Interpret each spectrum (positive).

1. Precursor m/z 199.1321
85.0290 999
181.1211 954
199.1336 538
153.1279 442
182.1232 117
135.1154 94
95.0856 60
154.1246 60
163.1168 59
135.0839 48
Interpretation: Likely formula C11H18O3 ([M+H]+, ion C11H19O3+). Elutes at 3.7 min.
Peak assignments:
m/z 85.0290 C4H5O2+
m/z 95.0856 C7H11+
m/z 135.1154 C10H15+ (CH2O2 + H2O lost)
m/z 153.1279 C10H17O+ (CH2O2 lost)
m/z 181.1211 C11H17O2+ (H2O lost)
m/z 199.1336 C11H19O3+ (precursor)
Possible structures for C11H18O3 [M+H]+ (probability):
4-(4-methylcyclohexyl)-4-oxobutanoic acid, CC1CCC(C(=O)CCC(=O)O)CC1: 0.13
2-hexyl-6-methyl-1,3-dioxin-4-one, CCCCCCC1OC(=O)C=C(C)O1: 0.07
CCCCCC(=O)CC1CCC(=O)O1 (in silico): 0.03
not listed: 0.77

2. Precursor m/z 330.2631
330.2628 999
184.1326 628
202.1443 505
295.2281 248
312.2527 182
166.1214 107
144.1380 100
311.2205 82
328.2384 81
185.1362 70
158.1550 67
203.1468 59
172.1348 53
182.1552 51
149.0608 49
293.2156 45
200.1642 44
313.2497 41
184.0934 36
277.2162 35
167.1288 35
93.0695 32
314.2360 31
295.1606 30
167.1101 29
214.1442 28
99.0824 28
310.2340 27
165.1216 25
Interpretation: Likely formula C18H35NO4 ([M+H]+, ion C18H36NO4+). Elutes at 3.9 min.
Peak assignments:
m/z 93.0695 C7H9+
m/z 144.1380 C8H18NO+
m/z 149.0608 C9H9O2+
m/z 158.1550 C9H20NO+
m/z 166.1214 C10H16NO+
m/z 172.1348 C9H18NO2+
m/z 182.1552 C11H20NO+
m/z 184.1326 C10H18NO2+
m/z 200.1642 C11H22NO2+
m/z 202.1443 C10H20NO3+
m/z 214.1442 C11H20NO3+
m/z 277.2162 C18H29O2+ (2 H2O + NH3 lost)
m/z 295.2281 C18H31O3+ (H2O + NH3 lost)
m/z 312.2527 C18H34NO3+ (H2O lost)
m/z 314.2360 C17H32NO4+ (CH4 lost)
m/z 330.2628 C18H36NO4+ (precursor)

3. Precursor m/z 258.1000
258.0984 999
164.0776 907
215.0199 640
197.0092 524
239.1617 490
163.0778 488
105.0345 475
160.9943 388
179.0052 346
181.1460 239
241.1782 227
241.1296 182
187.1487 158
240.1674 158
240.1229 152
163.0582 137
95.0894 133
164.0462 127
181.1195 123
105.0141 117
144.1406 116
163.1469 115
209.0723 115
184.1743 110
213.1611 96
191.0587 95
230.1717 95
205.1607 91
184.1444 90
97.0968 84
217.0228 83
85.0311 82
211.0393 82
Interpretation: No confident match or formula. Elutes at 4.1 min.

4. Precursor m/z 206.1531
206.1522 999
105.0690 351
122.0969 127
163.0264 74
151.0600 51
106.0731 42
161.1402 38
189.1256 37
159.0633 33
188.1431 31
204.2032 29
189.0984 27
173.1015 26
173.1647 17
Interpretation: Likely formula C13H19NO ([M+H]+, ion C13H20NO+). Elutes at 4.3 min.
Peak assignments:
m/z 105.0690 C8H9+
m/z 122.0969 C8H12N+ (C5H8O lost)
m/z 188.1431 C13H18N+ (H2O lost)
m/z 189.1256 C13H17O+ (NH3 lost)
m/z 206.1522 C13H20NO+ (precursor)
Possible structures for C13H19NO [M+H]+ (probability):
N-(2-phenylethyl)pentanamide, CCCCC(=O)NCCc1ccccc1: 0.43
3-methyl-n-(2-phenylethyl)butanamide, CC(C)CC(=O)NCCc1ccccc1: 0.19
not listed: 0.38

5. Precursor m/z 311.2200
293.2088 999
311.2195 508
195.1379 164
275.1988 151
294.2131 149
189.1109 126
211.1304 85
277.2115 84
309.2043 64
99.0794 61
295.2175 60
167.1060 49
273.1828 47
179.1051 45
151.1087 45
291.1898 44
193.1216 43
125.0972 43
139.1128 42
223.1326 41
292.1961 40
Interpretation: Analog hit: FA 18:3;O | [M+H]+ | delta +15.9949 | +O. (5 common, 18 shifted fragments) Likely C18H30O4, observed as [M+H]+. The scaffold is a hypothesis. Elutes at 4.4 min.
Peak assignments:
m/z 99.0794 C6H11O+
m/z 125.0972 C8H13O+
m/z 167.1060 C10H15O2+
m/z 179.1051 C11H15O2+
m/z 193.1216 C12H17O2+
m/z 195.1379 C12H19O2+
m/z 275.1988 C18H27O2+ (2 H2O lost)
m/z 293.2088 C18H29O3+ (H2O lost)
m/z 311.2195 C18H31O4+ (precursor)

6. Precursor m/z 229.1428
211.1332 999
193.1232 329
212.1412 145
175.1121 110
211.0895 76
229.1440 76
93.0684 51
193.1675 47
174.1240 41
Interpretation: Likely formula C12H20O4 ([M+H]+, ion C12H21O4+). Elutes at 4.5 min.
Peak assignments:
m/z 93.0684 C7H9+
m/z 175.1121 C12H15O+ (3 H2O lost)
m/z 193.1232 C12H17O2+ (2 H2O lost)
m/z 211.1332 C12H19O3+ (H2O lost)
m/z 229.1440 C12H21O4+ (precursor)

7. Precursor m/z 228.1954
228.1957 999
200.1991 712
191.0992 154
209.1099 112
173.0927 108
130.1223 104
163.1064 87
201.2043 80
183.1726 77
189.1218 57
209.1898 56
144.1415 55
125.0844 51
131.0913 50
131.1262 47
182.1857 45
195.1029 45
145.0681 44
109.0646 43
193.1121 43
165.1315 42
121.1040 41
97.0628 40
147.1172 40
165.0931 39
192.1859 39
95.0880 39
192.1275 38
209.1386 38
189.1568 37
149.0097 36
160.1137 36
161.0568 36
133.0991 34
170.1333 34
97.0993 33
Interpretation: The ion is C13H26NO2+. Elutes at 5.1 min.
Peak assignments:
m/z 109.0646 C7H9O+
m/z 130.1223 C7H16NO+ (C6H10O lost)
m/z 147.1172 C11H15+ (C2H11NO2 lost)
m/z 183.1726 C12H23O+ (CH3NO lost)
m/z 200.1991 C12H26NO+ (CO lost)
m/z 228.1957 C13H26NO2+ (precursor)

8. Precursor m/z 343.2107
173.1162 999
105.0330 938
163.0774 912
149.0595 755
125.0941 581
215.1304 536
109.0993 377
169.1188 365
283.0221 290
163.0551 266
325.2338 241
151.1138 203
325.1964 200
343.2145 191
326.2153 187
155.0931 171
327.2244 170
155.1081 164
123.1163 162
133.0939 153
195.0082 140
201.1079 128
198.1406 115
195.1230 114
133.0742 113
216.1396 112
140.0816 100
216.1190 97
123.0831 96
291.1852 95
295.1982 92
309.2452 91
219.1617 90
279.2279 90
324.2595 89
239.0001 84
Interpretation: Unassigned. Elutes at 5.4 min.

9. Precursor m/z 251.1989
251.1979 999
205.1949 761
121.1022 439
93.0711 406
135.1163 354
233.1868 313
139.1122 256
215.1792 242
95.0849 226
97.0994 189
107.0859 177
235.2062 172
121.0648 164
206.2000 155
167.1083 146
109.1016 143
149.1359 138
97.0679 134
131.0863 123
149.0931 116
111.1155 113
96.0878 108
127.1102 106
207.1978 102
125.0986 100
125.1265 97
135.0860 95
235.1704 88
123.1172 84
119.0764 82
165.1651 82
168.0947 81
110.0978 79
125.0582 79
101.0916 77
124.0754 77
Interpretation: The ion is C16H27O2+. Elutes at 5.8 min.
Peak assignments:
m/z 93.0711 C7H9+
m/z 95.0849 C7H11+
m/z 97.0994 C7H13+
m/z 107.0859 C8H11+
m/z 109.1016 C8H13+
m/z 111.1155 C8H15+
m/z 121.0648 C8H9O+
m/z 121.1022 C9H13+
m/z 123.1172 C9H15+
m/z 125.0582 C7H9O2+
m/z 127.1102 C8H15O+
m/z 131.0863 C10H11+
m/z 135.1163 C10H15+
m/z 139.1122 C9H15O+
m/z 165.1651 C12H21+ (C4H6O2 lost)
m/z 167.1083 C10H15O2+ (C6H12 lost)
m/z 205.1949 C15H25+ (CH2O2 lost)
m/z 215.1792 C16H23+ (2 H2O lost)
m/z 235.1704 C15H23O2+ (CH4 lost)
m/z 251.1979 C16H27O2+ (precursor)

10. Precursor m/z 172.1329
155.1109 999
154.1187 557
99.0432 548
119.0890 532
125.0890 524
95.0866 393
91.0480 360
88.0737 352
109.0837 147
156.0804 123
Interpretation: Not annotated. Elutes at 5.9 min.

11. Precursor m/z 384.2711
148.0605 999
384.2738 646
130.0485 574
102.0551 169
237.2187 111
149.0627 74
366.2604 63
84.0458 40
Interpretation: FA 16:1 amide of glutamic acid, C21H37NO5, [M+H]+ (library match). Double-bond position and branching are not determined. Elutes at 6.0 min.
Peak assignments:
m/z 84.0458 C4H6NO+
m/z 102.0551 C4H8NO2+
m/z 130.0485 C5H8NO3+
m/z 148.0605 C5H10NO4+
m/z 366.2604 C21H36NO4+ (H2O lost)
m/z 384.2738 C21H38NO5+ (precursor)

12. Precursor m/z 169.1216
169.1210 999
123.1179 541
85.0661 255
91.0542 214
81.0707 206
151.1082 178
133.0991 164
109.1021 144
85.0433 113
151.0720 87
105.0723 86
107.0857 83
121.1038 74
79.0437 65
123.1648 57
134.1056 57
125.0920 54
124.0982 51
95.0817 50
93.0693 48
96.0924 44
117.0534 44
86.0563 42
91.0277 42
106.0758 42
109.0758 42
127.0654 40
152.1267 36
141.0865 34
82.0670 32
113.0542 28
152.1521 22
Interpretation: The ion is C10H17O2+. Elutes at 6.3 min.
Peak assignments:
m/z 81.0707 C6H9+ (C4H8O2 lost)
m/z 85.0661 C5H9O+ (C5H8O lost)
m/z 91.0542 C7H7+ (C3H10O2 lost)
m/z 93.0693 C7H9+ (C3H8O2 lost)
m/z 107.0857 C8H11+ (C2H6O2 lost)
m/z 109.1021 C8H13+ (C2H4O2 lost)
m/z 123.1179 C9H15+ (CH2O2 lost)
m/z 169.1210 C10H17O2+ (precursor)
Possible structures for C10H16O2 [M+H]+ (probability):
jasmolactone, CC=CCCC1CCCC(=O)O1: 0.13
3,6-dimethyl-octahydro-1-benzofuran-2-one, CC1CCC2C(C1)OC(=O)C2C: 0.07
Iridomyrmecin, CC1CCC2C(C)C(=O)OCC12: 0.06
not listed: 0.74

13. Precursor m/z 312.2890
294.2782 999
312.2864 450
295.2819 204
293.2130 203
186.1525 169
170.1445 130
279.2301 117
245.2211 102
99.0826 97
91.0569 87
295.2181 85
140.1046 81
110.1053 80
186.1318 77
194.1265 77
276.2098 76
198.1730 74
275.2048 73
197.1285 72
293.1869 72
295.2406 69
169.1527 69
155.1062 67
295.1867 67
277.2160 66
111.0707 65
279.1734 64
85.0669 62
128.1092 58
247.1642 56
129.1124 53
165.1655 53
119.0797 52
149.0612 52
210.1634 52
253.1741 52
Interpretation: The ion is C19H38NO2+. Elutes at 6.5 min.
Peak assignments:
m/z 155.1062 C9H15O2+
m/z 165.1655 C12H21+
m/z 294.2782 C19H36NO+ (H2O lost)
m/z 312.2864 C19H38NO2+ (precursor)

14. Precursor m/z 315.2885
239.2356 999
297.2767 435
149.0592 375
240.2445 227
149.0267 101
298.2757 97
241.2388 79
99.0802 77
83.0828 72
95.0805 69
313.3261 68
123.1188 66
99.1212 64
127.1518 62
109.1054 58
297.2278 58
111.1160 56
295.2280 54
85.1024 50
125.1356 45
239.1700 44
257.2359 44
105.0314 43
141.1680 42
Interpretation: Likely formula C19H38O3 ([M+H]+, ion C19H39O3+). Class: Fatty Acyls. Elutes at 7.9 min.
Peak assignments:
m/z 85.1024 C6H13+
m/z 99.0802 C6H11O+
m/z 111.1160 C8H15+
m/z 239.2356 C16H31O+ (C3H8O2 lost)
m/z 297.2767 C19H37O2+ (H2O lost)
Possible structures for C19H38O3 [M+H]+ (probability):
3-hydroxypropyl hexadecanoate, CCCCCCCCCCCCCCCC(=O)OCCCO: 0.17
2-hydroxypropyl hexadecanoate, CCCCCCCCCCCCCCCC(=O)OCC(C)O: 0.05
not listed: 0.78

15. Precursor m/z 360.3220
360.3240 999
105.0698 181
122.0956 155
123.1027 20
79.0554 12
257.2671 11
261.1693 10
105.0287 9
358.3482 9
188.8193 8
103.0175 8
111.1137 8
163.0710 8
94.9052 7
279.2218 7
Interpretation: Likely formula C24H41NO ([M+H]+, ion C24H42NO+). Class: Fatty Acyls. Elutes at 8.1 min.
Peak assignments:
m/z 79.0554 C6H7+
m/z 105.0698 C8H9+
m/z 122.0956 C8H12N+
m/z 360.3240 C24H42NO+ (precursor)
Possible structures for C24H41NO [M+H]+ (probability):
C16 0 N-Acyl 2-phenylethylamine, CCCCCCCCCCCCCCCC(=O)NCCc1ccccc1: 0.30
not listed: 0.70

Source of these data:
Sample origin: Homo sapiens
Instrument: maXis
Preparation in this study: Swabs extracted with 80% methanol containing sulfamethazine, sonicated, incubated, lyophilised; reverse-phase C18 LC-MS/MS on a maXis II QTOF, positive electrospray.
Material: skin swab
Extract: 80% methanol
Clinical group: deceased
Method: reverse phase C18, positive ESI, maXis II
Treatment: decomposition of donor body outdoors
Project: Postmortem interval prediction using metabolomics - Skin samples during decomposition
